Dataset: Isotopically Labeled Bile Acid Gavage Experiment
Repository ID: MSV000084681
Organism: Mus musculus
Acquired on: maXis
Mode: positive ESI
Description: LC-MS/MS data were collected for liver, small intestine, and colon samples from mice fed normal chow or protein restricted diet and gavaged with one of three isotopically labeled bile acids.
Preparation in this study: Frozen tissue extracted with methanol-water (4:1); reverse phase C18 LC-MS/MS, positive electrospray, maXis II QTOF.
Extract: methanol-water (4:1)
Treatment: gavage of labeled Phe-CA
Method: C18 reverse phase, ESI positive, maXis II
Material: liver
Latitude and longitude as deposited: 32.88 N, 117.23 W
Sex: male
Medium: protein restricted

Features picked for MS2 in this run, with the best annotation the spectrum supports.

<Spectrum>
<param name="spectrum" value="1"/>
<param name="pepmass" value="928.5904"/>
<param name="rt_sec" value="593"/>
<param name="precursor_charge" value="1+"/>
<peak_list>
<ion mz="152.0700" intensity="3"/>
<ion mz="188.0921" intensity="8" assignment="C8H14NO4+"/>
<ion mz="200.9525" intensity="2"/>
<ion mz="203.1790" intensity="3"/>
<ion mz="206.1019" intensity="3"/>
<ion mz="220.0377" intensity="8" assignment="C7H11NO5P+"/>
<ion mz="226.9511" intensity="5"/>
<ion mz="265.2516" intensity="3"/>
<ion mz="268.0587" intensity="4" assignment="C8H15NO7P+"/>
<ion mz="269.2278" intensity="2"/>
<ion mz="286.0687" intensity="4"/>
<ion mz="286.9936" intensity="2"/>
<ion mz="290.0378" intensity="3"/>
<ion mz="304.0758" intensity="6"/>
<ion mz="326.0624" intensity="7" assignment="C10H17NO9P+"/>
<ion mz="339.2901" intensity="24" assignment="C21H39O3+"/>
<ion mz="340.2916" intensity="4"/>
<ion mz="623.5016" intensity="7"/>
<ion mz="624.5054" intensity="3"/>
<ion mz="625.5184" intensity="100"/>
<ion mz="626.5224" intensity="48"/>
<ion mz="627.5255" intensity="10"/>
<ion mz="844.5452" intensity="7"/>
<ion mz="845.5521" intensity="4"/>
<ion mz="892.5664" intensity="3"/>
<ion mz="910.5830" intensity="3"/>
<ion mz="925.5548" intensity="3"/>
<ion mz="928.5853" intensity="3" assignment="precursor"/>
</peak_list>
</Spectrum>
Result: The ion is C49H87NO13P+. Likely class: Glycerophospholipids.

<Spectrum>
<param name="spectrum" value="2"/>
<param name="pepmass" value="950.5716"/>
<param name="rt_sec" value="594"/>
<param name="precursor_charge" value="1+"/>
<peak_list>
<ion mz="164.0075" intensity="7" assignment="C2H8NNaO4P+"/>
<ion mz="200.9537" intensity="3"/>
<ion mz="206.0182" intensity="17" assignment="C4H10NNaO5P+"/>
<ion mz="226.9505" intensity="7"/>
<ion mz="228.0839" intensity="3"/>
<ion mz="290.0403" intensity="31" assignment="C8H14NNaO7P+"/>
<ion mz="291.0436" intensity="3"/>
<ion mz="308.0498" intensity="16"/>
<ion mz="309.0558" intensity="3"/>
<ion mz="326.0615" intensity="100" assignment="C8H18NNaO9P+"/>
<ion mz="327.0670" intensity="8"/>
<ion mz="328.0682" intensity="3"/>
<ion mz="336.9284" intensity="4"/>
<ion mz="339.2871" intensity="3"/>
<ion mz="472.9037" intensity="4"/>
<ion mz="625.5176" intensity="4"/>
<ion mz="647.5012" intensity="13"/>
<ion mz="648.5085" intensity="5" assignment="C37H72NNaO4P+"/>
<ion mz="649.5139" intensity="7"/>
<ion mz="650.5235" intensity="4"/>
<ion mz="745.4754" intensity="14"/>
<ion mz="746.4800" intensity="6"/>
<ion mz="788.5270" intensity="4"/>
<ion mz="789.5239" intensity="3"/>
<ion mz="914.5516" intensity="8"/>
<ion mz="915.5599" intensity="3"/>
<ion mz="932.5527" intensity="4"/>
<ion mz="950.5698" intensity="52" assignment="precursor"/>
</peak_list>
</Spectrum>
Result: C49H86NNaO13P+; most likely C49H86NO13P as [M+Na]+. No structure assigned. Likely class: Glycerophospholipids.
Chance of each structure for C49H86NO13P [M+Na]+: CCCCCC=CCC=CCC=CCC=CCCCC(=O)OC(COC(=O)CCCCCCCC=CCCCCCCCC)COP(=O)(O)OCCNCC1(O)OCC(O)C(O)C1O (in silico), p=16%; CCCCCC=CCC=CCC=CCC=CCCCC(=O)OCC(COP(=O)(O)OCCNCC1(O)OCC(O)C(O)C1O)OC(=O)CCCCCCCC=CCCCCCCCC (in silico), p=3%; none of these, p=81%

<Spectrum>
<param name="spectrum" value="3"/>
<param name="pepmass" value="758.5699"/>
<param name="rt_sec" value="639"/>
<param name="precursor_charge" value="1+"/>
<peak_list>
<ion mz="90.9758" intensity="1"/>
<ion mz="124.9987" intensity="2"/>
<ion mz="158.9637" intensity="4"/>
<ion mz="184.0732" intensity="100" assignment="C5H15NO4P+"/>
<ion mz="185.0771" intensity="5"/>
<ion mz="200.9511" intensity="3"/>
<ion mz="216.9216" intensity="8"/>
<ion mz="218.9181" intensity="2"/>
<ion mz="226.9511" intensity="22"/>
<ion mz="294.9394" intensity="1"/>
<ion mz="352.8972" intensity="4"/>
<ion mz="354.8941" intensity="1"/>
<ion mz="362.9275" intensity="3"/>
<ion mz="420.8872" intensity="2"/>
<ion mz="687.4973" intensity="15" assignment="C38H72O8P+ (C4H9N lost)"/>
<ion mz="688.4968" intensity="6"/>
<ion mz="689.5004" intensity="3"/>
<ion mz="756.5343" intensity="2"/>
<ion mz="757.0350" intensity="2"/>
<ion mz="758.5698" intensity="8" assignment="precursor"/>
</peak_list>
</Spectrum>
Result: phosphatidylcholine; PC 34:2; C42H80NO8P; [M+H]+.

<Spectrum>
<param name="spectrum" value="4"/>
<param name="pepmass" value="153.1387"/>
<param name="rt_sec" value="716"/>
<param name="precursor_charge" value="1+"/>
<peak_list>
<ion mz="109.0758" intensity="4" assignment="C6H9N2+ (C3H8 lost)"/>
<ion mz="111.0925" intensity="5" assignment="C6H11N2+ (C3H6 lost)"/>
<ion mz="125.1072" intensity="11" assignment="C7H13N2+ (C2H4 lost)"/>
<ion mz="126.1103" intensity="5"/>
<ion mz="153.1388" intensity="100" assignment="precursor"/>
</peak_list>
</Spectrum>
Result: The ion is C9H17N2+.

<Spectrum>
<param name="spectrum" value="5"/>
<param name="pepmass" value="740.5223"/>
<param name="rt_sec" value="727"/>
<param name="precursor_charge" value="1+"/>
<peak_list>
<ion mz="81.0705" intensity="3"/>
<ion mz="91.0539" intensity="3"/>
<ion mz="95.0855" intensity="4" assignment="C7H11+"/>
<ion mz="105.0698" intensity="3"/>
<ion mz="109.1010" intensity="4" assignment="C8H13+"/>
<ion mz="119.0856" intensity="5" assignment="C9H11+"/>
<ion mz="121.1006" intensity="3"/>
<ion mz="123.1156" intensity="2"/>
<ion mz="147.1157" intensity="3"/>
<ion mz="175.1500" intensity="2"/>
<ion mz="184.0721" intensity="2"/>
<ion mz="200.9531" intensity="10"/>
<ion mz="203.1802" intensity="6" assignment="C15H23+"/>
<ion mz="226.9515" intensity="8"/>
<ion mz="239.2350" intensity="6"/>
<ion mz="269.2262" intensity="3"/>
<ion mz="313.2744" intensity="42" assignment="C19H37O3+"/>
<ion mz="314.2780" intensity="8"/>
<ion mz="315.2796" intensity="2"/>
<ion mz="330.2788" intensity="5" assignment="C22H36NO+"/>
<ion mz="336.9273" intensity="3"/>
<ion mz="361.2746" intensity="3"/>
<ion mz="599.5031" intensity="100" assignment="C39H67O4+"/>
<ion mz="600.5076" intensity="41"/>
<ion mz="601.5098" intensity="10"/>
<ion mz="603.5357" intensity="11" assignment="C39H71O4+"/>
<ion mz="604.5349" intensity="3"/>
<ion mz="740.5242" intensity="2" assignment="precursor"/>
</peak_list>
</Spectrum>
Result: Level 3: PE 36:4 | C41H74NO8P | [M+H]+.

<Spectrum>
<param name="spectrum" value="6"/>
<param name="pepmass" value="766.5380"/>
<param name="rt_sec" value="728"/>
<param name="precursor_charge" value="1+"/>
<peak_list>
<ion mz="95.0848" intensity="8" assignment="C7H11+"/>
<ion mz="105.0692" intensity="5" assignment="C8H9+"/>
<ion mz="109.1017" intensity="5" assignment="C8H13+"/>
<ion mz="119.0858" intensity="6" assignment="C9H11+"/>
<ion mz="120.9663" intensity="15"/>
<ion mz="158.9645" intensity="13"/>
<ion mz="164.0080" intensity="27"/>
<ion mz="203.1803" intensity="8" assignment="C15H23+"/>
<ion mz="226.9518" intensity="52"/>
<ion mz="313.2740" intensity="8" assignment="C19H37O3+"/>
<ion mz="314.2753" intensity="5"/>
<ion mz="339.2903" intensity="36" assignment="C21H39O3+"/>
<ion mz="340.2932" intensity="10"/>
<ion mz="362.9258" intensity="11"/>
<ion mz="430.9143" intensity="7"/>
<ion mz="600.5087" intensity="9"/>
<ion mz="621.4922" intensity="7"/>
<ion mz="622.4907" intensity="30"/>
<ion mz="623.5027" intensity="88"/>
<ion mz="624.5059" intensity="39"/>
<ion mz="625.5181" intensity="100" assignment="C41H69O4+"/>
<ion mz="626.5229" intensity="52"/>
<ion mz="627.5296" intensity="15"/>
<ion mz="720.4670" intensity="12"/>
<ion mz="721.4725" intensity="5"/>
<ion mz="763.5103" intensity="19"/>
<ion mz="764.5086" intensity="7"/>
<ion mz="766.5381" intensity="7" assignment="precursor"/>
</peak_list>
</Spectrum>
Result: PE 38:5, C43H76NO8P, [M+H]+; phosphatidylethanolamine by its class-specific fragments. Only the total of carbons and double bonds is known.
